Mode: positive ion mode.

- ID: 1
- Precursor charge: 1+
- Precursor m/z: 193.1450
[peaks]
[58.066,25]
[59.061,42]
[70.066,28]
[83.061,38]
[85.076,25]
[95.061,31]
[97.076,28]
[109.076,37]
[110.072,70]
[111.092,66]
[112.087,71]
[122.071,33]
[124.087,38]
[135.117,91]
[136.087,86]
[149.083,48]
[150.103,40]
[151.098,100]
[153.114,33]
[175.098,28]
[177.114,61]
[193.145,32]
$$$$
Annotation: Ion formula C10H17N4+; adduct and structure open. This ion alone may not settle the call. (p = 0.98). RT = 460 s.
Fragment ions: 193.145 C10H17N4+ (precursor); 153.114 C7H13N4+; 151.098 C7H11N4+; 150.103 C8H12N3+; 149.083 C7H9N4+; 136.087 C7H10N3+; 124.087 C6H10N3+; 122.071 C6H8N3+; 112.087 C5H10N3+; 111.092 C6H11N2+; 110.072 C5H8N3+; 109.076 C6H9N2+; 97.076 C5H9N2+; 95.061 C5H7N2+; 85.076 C4H9N2+; 83.061 C4H7N2+; 70.066 C4H8N+; 59.061 C2H7N2+; 58.066 C3H8N+

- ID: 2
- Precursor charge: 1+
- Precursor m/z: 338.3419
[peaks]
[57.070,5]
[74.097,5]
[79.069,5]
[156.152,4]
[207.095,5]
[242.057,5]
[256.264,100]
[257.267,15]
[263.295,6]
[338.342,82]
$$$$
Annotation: Ion formula C22H44NO+; adduct and structure open. (p = 0.95). RT = 445 s.
Candidates for C22H43NO [M+H]+, with the chance of each: N-cyclohexylhexadecanamide, CCCCCCCCCCCCCCCC(=O)NC1CCCCC1 (0.27); something else (0.73)
Fragment ions: 338.342 C22H44NO+ (precursor); 256.264 C16H34NO+; 74.097 C4H12N+; 57.070 C4H9+

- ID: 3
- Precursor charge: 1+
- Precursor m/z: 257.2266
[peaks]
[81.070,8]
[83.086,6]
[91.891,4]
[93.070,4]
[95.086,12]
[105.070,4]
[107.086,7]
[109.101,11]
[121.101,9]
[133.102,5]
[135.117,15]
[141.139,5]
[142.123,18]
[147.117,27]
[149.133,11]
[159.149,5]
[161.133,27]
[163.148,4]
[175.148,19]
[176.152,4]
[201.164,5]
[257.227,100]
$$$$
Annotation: Ion formula C19H29+; adduct and structure open. (p = 1.00). RT = 233 s.
Candidates, with the chance of each: Androstenol, CC12C=CCC1C1CCC3CC(O)CCC3(C)C1CC2 as [M+H-H2O]+ (0.30); Androstane-3,17-diol, CC12CCC3C(CCC4CC(O)CCC43C)C1CCC2O as [M+H-2H2O]+ (0.12); CC12CCCC=C1CCC1C2CCC2(C)C(O)CCC12 as [M+H-H2O]+ (0.07); CC12CCCC1C1CCC3CC(O)CCC3(C)C1CC2O as [M+H-2H2O]+ (0.04); something else (0.47)
Fragment ions: 257.227 C19H29+ (precursor); 201.164 C15H21+; 175.148 C13H19+; 163.148 C12H19+; 161.133 C12H17+; 149.133 C11H17+; 147.117 C11H15+; 135.117 C10H15+; 133.102 C10H13+; 121.101 C9H13+; 109.101 C8H13+; 107.086 C8H11+; 105.070 C8H9+; 95.086 C7H11+; 93.070 C7H9+; 83.086 C6H11+; 81.070 C6H9+

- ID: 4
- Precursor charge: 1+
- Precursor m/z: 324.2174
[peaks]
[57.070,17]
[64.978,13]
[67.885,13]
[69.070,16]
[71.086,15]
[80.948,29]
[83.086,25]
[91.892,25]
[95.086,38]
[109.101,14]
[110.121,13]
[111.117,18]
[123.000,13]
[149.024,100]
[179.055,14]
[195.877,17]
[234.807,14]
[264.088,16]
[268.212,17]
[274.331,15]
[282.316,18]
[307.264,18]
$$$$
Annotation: Ion formula C18H30NO4+; adduct and structure open. (p = 0.94). RT = 347 s.
Fragment ions: 149.024 C8H5O3+; 111.117 C8H15+; 109.101 C8H13+; 95.086 C7H11+; 83.086 C6H11+; 71.086 C5H11+; 69.070 C5H9+; 57.070 C4H9+

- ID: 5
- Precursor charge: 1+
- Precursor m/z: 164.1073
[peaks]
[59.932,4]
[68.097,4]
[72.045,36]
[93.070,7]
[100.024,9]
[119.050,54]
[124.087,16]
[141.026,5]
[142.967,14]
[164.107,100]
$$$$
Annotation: Likely formula C10H13NO ([M+H]+, ion C10H14NO+). (p = 0.98). RT = 194 s.
Candidates for C10H13NO [M+H]+, with the chance of each: n,n,3-trimethylbenzamide, Cc1cccc(C(=O)N(C)C)c1 (0.10); N,N-dimethylcyclohepta-1,3,6-triene-1-carboxamide, CN(C)C(=O)C1=CC=CCC=C1 (0.09); N,N,4-trimethylbenzamide, Cc1ccc(C(=O)N(C)C)cc1 (0.06); N,N,2-trimethylbenzamide, Cc1ccccc1C(=O)N(C)C (0.06); something else (0.69)
Fragment ions: 164.107 C10H14NO+ (precursor); 119.050 C8H7O+; 93.070 C7H9+; 72.045 C3H6NO+

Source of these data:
Sample origin: Homo sapiens
MS platform: Q Exactive
Study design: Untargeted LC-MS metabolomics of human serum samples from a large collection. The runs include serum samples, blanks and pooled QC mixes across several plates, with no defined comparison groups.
Material: serum
Project: U19 T1000 Serum Untargeted Metabolomics
